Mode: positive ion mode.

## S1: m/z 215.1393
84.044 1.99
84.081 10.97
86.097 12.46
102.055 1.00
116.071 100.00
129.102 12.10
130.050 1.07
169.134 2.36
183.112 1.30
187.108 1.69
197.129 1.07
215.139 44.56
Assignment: The ion is C10H19N2O3+. Class: Carboxylic acids and derivatives. (p = 1.00). It comes off at 64 s.
Fragment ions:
215.139 = precursor
129.102 = C6H13N2O+
116.071 = C5H10NO2+
86.097 = C5H12N+
84.081 = C5H10N+

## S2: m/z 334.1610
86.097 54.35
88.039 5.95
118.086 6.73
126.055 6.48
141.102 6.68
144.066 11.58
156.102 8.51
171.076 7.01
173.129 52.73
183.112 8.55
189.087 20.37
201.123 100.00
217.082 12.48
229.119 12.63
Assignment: C13H24N3O7+; most likely C13H23N3O7 as [M+H]+. No structure assigned. (p = 0.98). It comes off at 67 s.
Fragment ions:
229.119 = C10H17N2O4+
217.082 = C8H13N2O5+
201.123 = C9H17N2O3+
189.087 = C7H13N2O4+
183.112 = C9H15N2O2+
173.129 = C8H17N2O2+
171.076 = C7H11N2O3+
156.102 = C8H14NO2+
144.066 = C6H10NO3+
141.102 = C7H13N2O+
126.055 = C6H8NO2+
118.086 = C5H12NO2+
88.039 = C3H6NO2+
86.097 = C5H12N+

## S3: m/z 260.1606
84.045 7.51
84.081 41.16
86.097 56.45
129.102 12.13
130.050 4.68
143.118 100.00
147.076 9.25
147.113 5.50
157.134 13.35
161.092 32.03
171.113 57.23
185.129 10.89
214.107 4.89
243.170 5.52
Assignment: C11H22N3O4+; most likely C11H21N3O4 as [M+H]+. No structure assigned. (p = 0.94). It comes off at 59 s.
Candidates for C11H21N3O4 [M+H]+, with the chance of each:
Gly-Ile-Ala, CCC(C)C(NC(=O)CN)C(=O)NC(C)C(=O)O 0.22
Gly-Leu-Ala, CC(C)CC(NC(=O)CN)C(=O)NC(C)C(=O)O 0.06
Gly-Ala-Ile, CCC(C)C(NC(=O)C(C)NC(=O)CN)C(=O)O 0.05
other 0.67
Fragment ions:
214.107 = C10H16NO4+
185.129 = C9H17N2O2+
171.113 = C8H15N2O2+
161.092 = C6H13N2O3+
157.134 = C8H17N2O+
147.113 = C6H15N2O2+
147.076 = C5H11N2O3+
143.118 = C7H15N2O+
130.050 = C5H8NO3+
129.102 = C6H13N2O+
86.097 = C5H12N+
84.081 = C5H10N+
84.045 = C4H6NO+

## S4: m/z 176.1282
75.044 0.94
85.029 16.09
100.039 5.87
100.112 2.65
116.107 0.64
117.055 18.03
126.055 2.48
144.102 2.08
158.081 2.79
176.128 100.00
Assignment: The ion is C8H18NO3+. (p = 1.00). It comes off at 53 s.
Candidates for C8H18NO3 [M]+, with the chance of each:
[(2R)-2-hydroxy-4-methoxy-4-oxobutyl]-trimethylazanium, COC(=O)CC(O)C[N+](C)(C)C 0.10
(3-carboxy-2-methoxypropyl)-trimethylazanium, COC(CC(=O)O)C[N+](C)(C)C 0.03
other 0.87
Fragment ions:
176.128 = precursor
144.102 = C7H14NO2+
117.055 = C5H9O3+
100.112 = C6H14N+
85.029 = C4H5O2+
75.044 = C3H7O2+

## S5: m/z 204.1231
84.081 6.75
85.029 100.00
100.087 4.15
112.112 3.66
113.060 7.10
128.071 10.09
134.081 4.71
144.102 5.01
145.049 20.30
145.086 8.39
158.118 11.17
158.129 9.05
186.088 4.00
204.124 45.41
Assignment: The ion is C9H18NO4+. (p = 1.00). It comes off at 54 s.
Fragment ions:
204.124 = precursor
158.118 = C8H16NO2+
145.086 = C7H13O3+
145.049 = C6H9O4+
144.102 = C7H14NO2+
134.081 = C5H12NO3+
128.071 = C6H10NO2+
113.060 = C6H9O2+
85.029 = C4H5O2+
84.081 = C5H10N+

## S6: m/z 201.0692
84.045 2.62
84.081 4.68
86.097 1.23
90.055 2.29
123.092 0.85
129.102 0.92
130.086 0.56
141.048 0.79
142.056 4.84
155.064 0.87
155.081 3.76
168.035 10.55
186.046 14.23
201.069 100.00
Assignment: C8H13N2O2S+; most likely C8H12N2O2S as [M+H]+. No structure assigned. (p = 0.87). It comes off at 61 s.
Fragment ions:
201.069 = precursor
186.046 = C7H10N2O2S+•
168.035 = C7H8N2OS+•
155.081 = C7H11N2O2+
155.064 = C7H11N2S+
141.048 = C6H9N2S+
129.102 = C6H13N2O+
123.092 = C7H11N2+
90.055 = C3H8NO2+
86.097 = C5H12N+
84.081 = C5H10N+
84.045 = C4H6NO+

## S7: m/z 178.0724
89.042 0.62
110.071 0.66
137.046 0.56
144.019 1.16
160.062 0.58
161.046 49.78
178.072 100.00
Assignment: C7H8N5O+; most likely C7H7N5O as [M+H]+. No structure assigned. (p = 0.90). It comes off at 58 s.
Fragment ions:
178.072 = precursor
161.046 = C7H5N4O+

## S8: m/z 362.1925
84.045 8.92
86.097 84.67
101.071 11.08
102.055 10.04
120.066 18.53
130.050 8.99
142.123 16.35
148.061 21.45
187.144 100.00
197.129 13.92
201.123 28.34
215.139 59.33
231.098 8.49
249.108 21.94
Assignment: C15H28N3O7+; most likely C15H27N3O7 as [M+H]+. No structure assigned. Class: Polypeptides. (p = 0.99). It comes off at 92 s.
Candidates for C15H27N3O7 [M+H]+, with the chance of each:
Leu-Thr-Glu, CC(C)CC(N)C(=O)NC(C(=O)NC(CCC(=O)O)C(=O)O)C(C)O 0.12
Ile-Thr-Glu, CCC(C)C(N)C(=O)NC(C(=O)NC(CCC(=O)O)C(=O)O)C(C)O 0.09
other 0.79
Fragment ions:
249.108 = C9H17N2O6+
231.098 = C9H15N2O5+
215.139 = C10H19N2O3+
201.123 = C9H17N2O3+
197.129 = C10H17N2O2+
187.144 = C9H19N2O2+
148.061 = C5H10NO4+
142.123 = C8H16NO+
130.050 = C5H8NO3+
120.066 = C4H10NO3+
102.055 = C4H8NO2+
101.071 = C4H9N2O+
86.097 = C5H12N+
84.045 = C4H6NO+

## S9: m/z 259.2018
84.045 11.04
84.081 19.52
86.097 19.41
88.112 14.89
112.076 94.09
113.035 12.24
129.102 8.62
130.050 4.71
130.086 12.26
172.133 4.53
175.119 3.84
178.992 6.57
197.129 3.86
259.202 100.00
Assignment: Ion formula probably C13H27N2O3+. (p = 0.83). It comes off at 79 s.
Fragment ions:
259.202 = precursor
197.129 = C10H17N2O2+
172.133 = C9H18NO2+
130.086 = C6H12NO2+
130.050 = C5H8NO3+
129.102 = C6H13N2O+
113.035 = C4H5N2O2+
112.076 = C6H10NO+
88.112 = C5H14N+
86.097 = C5H12N+
84.081 = C5H10N+
84.045 = C4H6NO+

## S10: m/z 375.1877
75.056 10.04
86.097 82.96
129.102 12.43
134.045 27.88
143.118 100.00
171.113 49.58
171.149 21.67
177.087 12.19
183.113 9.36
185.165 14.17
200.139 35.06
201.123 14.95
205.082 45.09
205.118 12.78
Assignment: C15H27N4O7+; most likely C15H26N4O7 as [M+H]+. No structure assigned. (p = 0.99). It comes off at 97 s.
Fragment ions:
205.118 = C8H17N2O4+
205.082 = C7H13N2O5+
201.123 = C9H17N2O3+
200.139 = C9H18N3O2+
185.165 = C10H21N2O+
183.113 = C9H15N2O2+
177.087 = C6H13N2O4+
171.149 = C9H19N2O+
171.113 = C8H15N2O2+
143.118 = C7H15N2O+
134.045 = C4H8NO4+
129.102 = C6H13N2O+
86.097 = C5H12N+
75.056 = C2H7N2O+

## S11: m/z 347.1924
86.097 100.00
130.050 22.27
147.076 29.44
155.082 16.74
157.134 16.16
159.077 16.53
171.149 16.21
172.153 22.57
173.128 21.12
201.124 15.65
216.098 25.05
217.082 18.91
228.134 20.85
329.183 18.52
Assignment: C14H27N4O6+; most likely C14H26N4O6 as [M+H]+. No structure assigned. (p = 0.93). It comes off at 71 s.
Fragment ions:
329.183 = C14H25N4O5+
228.134 = C10H18N3O3+
217.082 = C8H13N2O5+
216.098 = C8H14N3O4+
201.124 = C9H17N2O3+
173.128 = C8H17N2O2+
171.149 = C9H19N2O+
159.077 = C6H11N2O3+
157.134 = C8H17N2O+
155.082 = C7H11N2O2+
147.076 = C5H11N2O3+
130.050 = C5H8NO3+
86.097 = C5H12N+

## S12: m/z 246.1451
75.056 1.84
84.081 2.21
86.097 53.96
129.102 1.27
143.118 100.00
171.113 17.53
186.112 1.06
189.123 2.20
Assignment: C10H20N3O4+; most likely C10H19N3O4 as [M+H]+. No structure assigned. (p = 1.00). It comes off at 88 s.
Candidates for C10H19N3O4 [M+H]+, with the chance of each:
Gly-Leu-Gly, CC(C)CC(NC(=O)CN)C(=O)NCC(=O)O 0.33
other 0.67
Fragment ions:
171.113 = C8H15N2O2+
143.118 = C7H15N2O+
86.097 = C5H12N+

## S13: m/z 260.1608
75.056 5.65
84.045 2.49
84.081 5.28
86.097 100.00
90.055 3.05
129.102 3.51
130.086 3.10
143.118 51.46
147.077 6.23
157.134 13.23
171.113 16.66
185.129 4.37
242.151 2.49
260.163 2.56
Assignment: C11H22N3O4+; most likely C11H21N3O4 as [M+H]+. No structure assigned. (p = 0.96). It comes off at 94 s.
Fragment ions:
260.163 = precursor
185.129 = C9H17N2O2+
171.113 = C8H15N2O2+
157.134 = C8H17N2O+
147.077 = C5H11N2O3+
143.118 = C7H15N2O+
86.097 = C5H12N+
84.081 = C5H10N+
75.056 = C2H7N2O+

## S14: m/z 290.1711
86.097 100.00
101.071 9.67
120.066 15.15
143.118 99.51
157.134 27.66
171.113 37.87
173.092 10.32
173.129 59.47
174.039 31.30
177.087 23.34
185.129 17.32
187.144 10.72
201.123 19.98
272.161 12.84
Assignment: C12H24N3O5+; most likely C12H23N3O5 as [M+H]+. No structure assigned. (p = 0.97). It comes off at 58 s.
Fragment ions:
272.161 = C12H22N3O4+
201.123 = C9H17N2O3+
187.144 = C9H19N2O2+
185.129 = C9H17N2O2+
177.087 = C6H13N2O4+
173.129 = C8H17N2O2+
173.092 = C7H13N2O3+
171.113 = C8H15N2O2+
157.134 = C8H17N2O+
143.118 = C7H15N2O+
120.066 = C4H10NO3+
101.071 = C4H9N2O+
86.097 = C5H12N+

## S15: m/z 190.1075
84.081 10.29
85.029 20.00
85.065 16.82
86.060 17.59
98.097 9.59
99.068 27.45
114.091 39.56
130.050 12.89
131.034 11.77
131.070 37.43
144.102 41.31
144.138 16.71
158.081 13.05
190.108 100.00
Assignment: The ion is C8H16NO4+. (p = 1.00). It comes off at 52 s.
Fragment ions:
190.108 = precursor
158.081 = C7H12NO3+
144.102 = C7H14NO2+
131.070 = C6H11O3+
131.034 = C5H7O4+
130.050 = C5H8NO3+
114.091 = C6H12NO+
98.097 = C6H12N+
86.060 = C4H8NO+
85.065 = C5H9O+
85.029 = C4H5O2+
84.081 = C5H10N+

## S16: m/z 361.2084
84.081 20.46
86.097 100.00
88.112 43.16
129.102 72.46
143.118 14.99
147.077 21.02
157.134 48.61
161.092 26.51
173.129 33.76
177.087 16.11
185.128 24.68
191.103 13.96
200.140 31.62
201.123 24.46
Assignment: C15H29N4O6+; most likely C15H28N4O6 as [M+H]+. No structure assigned. (p = 0.97). It comes off at 73 s.
Fragment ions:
201.123 = C9H17N2O3+
200.140 = C9H18N3O2+
191.103 = C7H15N2O4+
185.128 = C9H17N2O2+
177.087 = C6H13N2O4+
173.129 = C8H17N2O2+
161.092 = C6H13N2O3+
157.134 = C8H17N2O+
147.077 = C5H11N2O3+
143.118 = C7H15N2O+
129.102 = C6H13N2O+
88.112 = C5H14N+
86.097 = C5H12N+
84.081 = C5H10N+

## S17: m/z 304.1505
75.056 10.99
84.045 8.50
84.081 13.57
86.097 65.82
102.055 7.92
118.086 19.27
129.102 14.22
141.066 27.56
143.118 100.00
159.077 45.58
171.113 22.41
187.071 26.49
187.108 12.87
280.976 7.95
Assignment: C12H22N3O6+; most likely C12H21N3O6 as [M+H]+. No structure assigned. (p = 0.96). It comes off at 69 s.
Candidates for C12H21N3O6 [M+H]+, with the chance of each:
Gly-Ile-Asp, CCC(C)C(NC(=O)CN)C(=O)NC(CC(=O)O)C(=O)O 0.09
Gly-Leu-Asp, CC(C)CC(NC(=O)CN)C(=O)NC(CC(=O)O)C(=O)O 0.04
other 0.87
Fragment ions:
187.108 = C8H15N2O3+
187.071 = C7H11N2O4+
171.113 = C8H15N2O2+
159.077 = C6H11N2O3+
143.118 = C7H15N2O+
141.066 = C6H9N2O2+
129.102 = C6H13N2O+
118.086 = C5H12NO2+
102.055 = C4H8NO2+
86.097 = C5H12N+
84.081 = C5H10N+
84.045 = C4H6NO+
75.056 = C2H7N2O+

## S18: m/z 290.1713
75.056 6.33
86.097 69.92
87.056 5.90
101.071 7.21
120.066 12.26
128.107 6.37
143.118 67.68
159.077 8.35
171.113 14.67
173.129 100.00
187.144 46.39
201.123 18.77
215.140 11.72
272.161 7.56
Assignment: C12H24N3O5+; most likely C12H23N3O5 as [M+H]+. No structure assigned. (p = 0.95). It comes off at 89 s.
Candidates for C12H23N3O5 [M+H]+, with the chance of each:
Leu-Ser-Ala, CC(C)CC(N)C(=O)NC(CO)C(=O)NC(C)C(=O)O 0.08
Ser-Leu-Ala, CC(C)CC(NC(=O)C(N)CO)C(=O)NC(C)C(=O)O 0.07
Gly-Leu-Thr, CC(C)CC(NC(=O)CN)C(=O)NC(C(=O)O)C(C)O 0.06
other 0.79
Fragment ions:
272.161 = C12H22N3O4+
215.140 = C10H19N2O3+
201.123 = C9H17N2O3+
187.144 = C9H19N2O2+
173.129 = C8H17N2O2+
171.113 = C8H15N2O2+
159.077 = C6H11N2O3+
143.118 = C7H15N2O+
128.107 = C7H14NO+
120.066 = C4H10NO3+
101.071 = C4H9N2O+
87.056 = C3H7N2O+
86.097 = C5H12N+
75.056 = C2H7N2O+

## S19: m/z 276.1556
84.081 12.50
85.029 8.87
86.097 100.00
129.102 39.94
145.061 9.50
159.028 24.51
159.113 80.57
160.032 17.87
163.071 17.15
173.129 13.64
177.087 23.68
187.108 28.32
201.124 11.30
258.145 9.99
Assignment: C11H22N3O5+; most likely C11H21N3O5 as [M+H]+. No structure assigned. (p = 1.00). It comes off at 59 s.
Fragment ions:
258.145 = C11H20N3O4+
201.124 = C9H17N2O3+
187.108 = C8H15N2O3+
177.087 = C6H13N2O4+
173.129 = C8H17N2O2+
163.071 = C5H11N2O4+
159.113 = C7H15N2O2+
159.028 = C4H5N3O4+•
145.061 = C5H9N2O3+
129.102 = C6H13N2O+
86.097 = C5H12N+
85.029 = C4H5O2+
84.081 = C5H10N+

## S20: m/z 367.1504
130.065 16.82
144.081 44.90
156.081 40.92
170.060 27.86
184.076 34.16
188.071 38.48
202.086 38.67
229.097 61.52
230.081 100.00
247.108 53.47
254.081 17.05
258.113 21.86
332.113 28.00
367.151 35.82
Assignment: Best formula C17H22N2O7 as [M+H]+; not identified further. It comes off at 89 s.
Fragment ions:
367.151 = precursor
332.113 = C17H18NO6+
258.113 = C15H16NO3+
254.081 = C15H12NO3+
247.108 = C13H15N2O3+
230.081 = C13H12NO3+
229.097 = C13H13N2O2+
202.086 = C12H12NO2+
188.071 = C11H10NO2+
184.076 = C12H10NO+
170.060 = C11H8NO+
156.081 = C11H10N+
144.081 = C10H10N+
130.065 = C9H8N+

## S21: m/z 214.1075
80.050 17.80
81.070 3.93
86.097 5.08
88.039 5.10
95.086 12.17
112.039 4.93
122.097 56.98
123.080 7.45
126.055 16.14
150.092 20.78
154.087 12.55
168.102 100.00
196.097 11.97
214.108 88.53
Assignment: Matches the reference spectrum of kainic acid. Formula C10H15NO4, ion [M+H]+, structure C=C(C)C1CNC(C(=O)O)C1CC(=O)O. Isomers are not excluded. It comes off at 90 s.
Fragment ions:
214.108 = precursor
196.097 = C10H14NO3+
168.102 = C9H14NO2+
154.087 = C8H12NO2+ (*C1C(C(=C)C)CNC1C(=O)O)
150.092 = C9H12NO+
126.055 = C6H8NO2+
123.080 = C8H11O+
122.097 = C8H12N+
112.039 = C5H6NO2+
95.086 = C7H11+
88.039 = C3H6NO2+
81.070 = C6H9+
80.050 = C5H6N+

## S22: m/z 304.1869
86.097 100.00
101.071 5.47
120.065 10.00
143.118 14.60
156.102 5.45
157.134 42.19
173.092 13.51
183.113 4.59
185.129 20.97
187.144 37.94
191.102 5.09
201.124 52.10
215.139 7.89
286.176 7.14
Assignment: C13H26N3O5+; most likely C13H25N3O5 as [M+H]+. No structure assigned. (p = 0.97). It comes off at 91 s.
Fragment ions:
286.176 = C13H24N3O4+
215.139 = C10H19N2O3+
201.124 = C9H17N2O3+
191.102 = C7H15N2O4+
187.144 = C9H19N2O2+
185.129 = C9H17N2O2+
183.113 = C9H15N2O2+
173.092 = C7H13N2O3+
157.134 = C8H17N2O+
156.102 = C8H14NO2+
143.118 = C7H15N2O+
120.065 = C4H10NO3+
101.071 = C4H9N2O+
86.097 = C5H12N+

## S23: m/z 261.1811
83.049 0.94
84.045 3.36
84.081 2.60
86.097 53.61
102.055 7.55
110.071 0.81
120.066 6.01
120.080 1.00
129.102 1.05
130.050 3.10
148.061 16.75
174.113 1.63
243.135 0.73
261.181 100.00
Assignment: The ion is C12H25N2O4+. Class: Carboxylic acids and derivatives. (p = 0.99). It comes off at 66 s.
Fragment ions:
261.181 = precursor
148.061 = C5H10NO4+
130.050 = C5H8NO3+
120.066 = C4H10NO3+
102.055 = C4H8NO2+
86.097 = C5H12N+
84.081 = C5H10N+
84.045 = C4H6NO+

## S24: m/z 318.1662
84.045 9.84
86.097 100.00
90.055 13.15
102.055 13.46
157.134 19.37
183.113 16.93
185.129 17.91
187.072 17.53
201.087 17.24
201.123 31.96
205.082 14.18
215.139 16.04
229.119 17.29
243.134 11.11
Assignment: C13H24N3O6+; most likely C13H23N3O6 as [M+H]+. No structure assigned. (p = 1.00). It comes off at 62 s.
Fragment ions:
243.134 = C11H19N2O4+
229.119 = C10H17N2O4+
215.139 = C10H19N2O3+
205.082 = C7H13N2O5+
201.123 = C9H17N2O3+
201.087 = C8H13N2O4+
187.072 = C7H11N2O4+
185.129 = C9H17N2O2+
183.113 = C9H15N2O2+
157.134 = C8H17N2O+
102.055 = C4H8NO2+
90.055 = C3H8NO2+
86.097 = C5H12N+
84.045 = C4H6NO+

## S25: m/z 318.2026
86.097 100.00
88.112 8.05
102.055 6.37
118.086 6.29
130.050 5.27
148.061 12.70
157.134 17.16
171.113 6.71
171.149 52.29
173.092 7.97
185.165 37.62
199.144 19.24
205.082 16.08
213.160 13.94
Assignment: C14H28N3O5+; most likely C14H27N3O5 as [M+H]+. No structure assigned. (p = 0.98). It comes off at 75 s.
Fragment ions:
213.160 = C11H21N2O2+
205.082 = C7H13N2O5+
199.144 = C10H19N2O2+
185.165 = C10H21N2O+
173.092 = C7H13N2O3+
171.149 = C9H19N2O+
171.113 = C8H15N2O2+
157.134 = C8H17N2O+
148.061 = C5H10NO4+
130.050 = C5H8NO3+
118.086 = C5H12NO2+
102.055 = C4H8NO2+
88.112 = C5H14N+
86.097 = C5H12N+

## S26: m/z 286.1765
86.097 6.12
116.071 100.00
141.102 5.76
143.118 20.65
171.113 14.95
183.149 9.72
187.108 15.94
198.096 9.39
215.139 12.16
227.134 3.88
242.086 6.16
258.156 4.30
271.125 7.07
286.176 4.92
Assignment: C13H24N3O4+; most likely C13H23N3O4 as [M+H]+. No structure assigned. (p = 0.96). It comes off at 85 s.
Candidates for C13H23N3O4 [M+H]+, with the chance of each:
Gly-Leu-Pro, CC(C)CC(NC(=O)CN)C(=O)N1CCCC1C(=O)O 0.14
Ala-Val-Pro, CC(N)C(=O)NC(C(=O)N1CCCC1C(=O)O)C(C)C 0.09
Gly-Ile-Pro, CCC(C)C(NC(=O)CN)C(=O)N1CCCC1C(=O)O 0.06
CC(C)CC(N)C(=O)NCC(=O)N1CCCC1C(=O)O 0.06
Val-Ala-Pro, CC(NC(=O)C(N)C(C)C)C(=O)N1CCCC1C(=O)O 0.03
other 0.62
Fragment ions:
286.176 = precursor
215.139 = C10H19N2O3+
187.108 = C8H15N2O3+
183.149 = C10H19N2O+
171.113 = C8H15N2O2+
143.118 = C7H15N2O+
141.102 = C7H13N2O+
116.071 = C5H10NO2+
86.097 = C5H12N+

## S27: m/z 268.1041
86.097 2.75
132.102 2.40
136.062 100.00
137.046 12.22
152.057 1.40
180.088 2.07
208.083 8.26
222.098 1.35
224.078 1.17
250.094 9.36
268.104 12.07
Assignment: [M+H]+ of C10H13N5O4: Adenosine, Nc1ncnc2c1ncn2C1OC(CO)C(O)C1O. Class: Purine nucleosides. (p = 0.90). It comes off at 55 s.
Candidates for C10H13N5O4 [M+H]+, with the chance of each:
Adenosine, Nc1ncnc2c1ncn2C1OC(CO)C(O)C1O 0.90
other 0.10
Fragment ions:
268.104 = precursor
250.094 = C10H12N5O3+
208.083 = C8H10N5O2+
137.046 = C5H5N4O+
136.062 = C5H6N5+ protonated adenine

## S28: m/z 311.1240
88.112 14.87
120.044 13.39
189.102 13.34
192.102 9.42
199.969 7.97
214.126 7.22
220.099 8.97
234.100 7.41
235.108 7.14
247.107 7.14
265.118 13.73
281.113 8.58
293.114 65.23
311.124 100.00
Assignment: C14H19N2O6+; most likely C14H18N2O6 as [M+H]+. No structure assigned. (p = 0.84). It comes off at 80 s.
Candidates, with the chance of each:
CC=C(NC1=C(OC)C(=NCC(=O)O)C=C(CO)C1)C(=O)O as [M+H]+ (in silico) 0.11
CC=C(NC1=C(OC)C(=NCC(=O)O)CC(O)(CO)C1)C(=O)O as [M+H-H2O]+ 0.08
other 0.81
Fragment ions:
311.124 = precursor
293.114 = C14H17N2O5+
281.113 = C13H17N2O5+
265.118 = C13H17N2O4+
247.107 = C13H15N2O3+
235.108 = C12H15N2O3+
234.100 = C12H14N2O3+•
192.102 = C11H14NO2+
189.102 = C11H13N2O+
120.044 = C7H6NO+
88.112 = C5H14N+

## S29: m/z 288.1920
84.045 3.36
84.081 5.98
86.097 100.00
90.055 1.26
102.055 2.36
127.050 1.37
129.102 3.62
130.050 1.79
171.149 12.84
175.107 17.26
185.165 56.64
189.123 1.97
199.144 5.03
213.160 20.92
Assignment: C13H26N3O4+; most likely C13H25N3O4 as [M+H]+. No structure assigned. (p = 0.98). It comes off at 89 s.
Fragment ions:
213.160 = C11H21N2O2+
199.144 = C10H19N2O2+
185.165 = C10H21N2O+
175.107 = C7H15N2O3+
171.149 = C9H19N2O+
86.097 = C5H12N+
84.081 = C5H10N+

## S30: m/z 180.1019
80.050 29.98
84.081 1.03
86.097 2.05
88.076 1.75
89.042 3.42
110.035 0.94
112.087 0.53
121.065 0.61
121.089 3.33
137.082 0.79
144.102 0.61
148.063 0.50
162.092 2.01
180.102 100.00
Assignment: The ion is C10H14NO2+. (p = 1.00). It comes off at 67 s.
Candidates, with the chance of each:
carboxybutylpyridinium, O=C(O)CCCC[n+]1ccccc1 as [M]+ 0.07
Sulcatin, Cc1cc[n+](C)cc1CCC(=O)[O-] as [M+H]+ 0.06
other 0.87
Fragment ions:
180.102 = precursor
162.092 = C10H12NO+
121.089 = C8H11N+•
88.076 = C4H10NO+
80.050 = C5H6N+

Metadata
Study organism: Coral
Mass spectrometer: Q Exactive
Dataset: Coral Organelles
